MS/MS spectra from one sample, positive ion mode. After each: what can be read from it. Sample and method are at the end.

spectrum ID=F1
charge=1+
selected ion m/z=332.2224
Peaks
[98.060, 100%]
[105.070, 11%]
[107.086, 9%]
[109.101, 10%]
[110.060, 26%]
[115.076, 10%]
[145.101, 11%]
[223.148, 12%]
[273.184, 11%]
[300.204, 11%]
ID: Composition C20H30NO3+; not identified further. Observed at 11.2 min.
Assigned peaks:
  98.060 = C5H8NO+
  105.070 = C8H9+
  107.086 = C8H11+
  109.101 = C8H13+
  110.060 = C6H8NO+
  115.076 = C6H11O2+
  223.148 = C17H19+
  273.184 = C18H25O2+

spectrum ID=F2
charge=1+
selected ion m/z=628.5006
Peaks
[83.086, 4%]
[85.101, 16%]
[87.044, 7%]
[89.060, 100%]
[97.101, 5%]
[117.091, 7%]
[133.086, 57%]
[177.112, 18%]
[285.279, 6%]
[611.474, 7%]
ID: Level 3: related to the [M+NH4]+ ion of Polidocanol, CCCCCCCCCCCCOCCOCCOCCOCCOCCOCCOCCOCCOCCO, with +C2H4 (+28.0313 Da). So [M+NH4]+ of C32H66O10. Probably C2H4 more (chain two carbons longer, or two methyls); the site is not known. Observed at 11.3 min.
Assigned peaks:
  83.086 = C6H11+
  85.101 = C6H13+
  87.044 = C4H7O2+
  89.060 = C4H9O2+
  97.101 = C7H13+
  117.091 = C6H13O2+
  133.086 = C6H13O3+
  177.112 = C8H17O4+
  285.279 = C18H37O2+
  611.474 = C32H67O10+

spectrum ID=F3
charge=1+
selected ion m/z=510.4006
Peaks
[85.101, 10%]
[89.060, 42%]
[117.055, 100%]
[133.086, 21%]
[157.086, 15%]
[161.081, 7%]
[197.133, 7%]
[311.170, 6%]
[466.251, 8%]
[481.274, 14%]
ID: Likely formula C26H52O8 ([M+NH4]+, ion C26H56NO8+). Observed at 11.3 min.
Possible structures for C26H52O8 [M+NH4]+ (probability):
  0.52 CCCCCCCCCCCCCOCCOCCOCCOCCOCCOCC(=O)OC
  0.48 other
Assigned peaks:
  85.101 = C6H13+
  89.060 = C4H9O2+
  117.055 = C5H9O3+
  133.086 = C6H13O3+
  157.086 = C8H13O3+
  161.081 = C7H13O4+
  197.133 = C15H17+
  311.170 = C13H27O8+

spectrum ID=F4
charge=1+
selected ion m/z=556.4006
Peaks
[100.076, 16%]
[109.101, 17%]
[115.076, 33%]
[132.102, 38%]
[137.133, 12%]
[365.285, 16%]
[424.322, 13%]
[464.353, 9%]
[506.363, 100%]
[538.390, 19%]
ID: Composition C34H54NO5+; not identified further. Observed at 11.3 min.
Assigned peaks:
  100.076 = C5H10NO+
  109.101 = C8H13+
  115.076 = C6H11O2+
  132.102 = C6H14NO2+
  137.133 = C10H17+
  365.285 = C26H37O+
  424.322 = C28H42NO2+
  464.353 = C31H46NO2+
  506.363 = C33H48NO3+
  538.390 = C34H52NO4+

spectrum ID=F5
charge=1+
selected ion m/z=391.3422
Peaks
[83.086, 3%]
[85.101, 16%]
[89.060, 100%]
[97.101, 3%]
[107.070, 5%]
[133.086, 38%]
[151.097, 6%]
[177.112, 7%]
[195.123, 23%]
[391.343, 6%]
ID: Composition C22H47O5+; not identified further. Observed at 11.3 min.
Assigned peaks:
  85.101 = C6H13+
  107.070 = C4H11O3+
  151.097 = C6H15O4+
  195.123 = C8H19O5+
  391.343 = C22H47O5+ precursor

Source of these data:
Source given for the study: environmental samples
Acquired on: Q Exactive
Preparation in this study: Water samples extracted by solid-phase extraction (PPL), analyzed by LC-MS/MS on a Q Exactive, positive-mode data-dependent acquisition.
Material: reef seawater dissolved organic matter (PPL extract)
Extract: solid-phase extraction (PPL)
Setting: coral reef, Moorea
Project: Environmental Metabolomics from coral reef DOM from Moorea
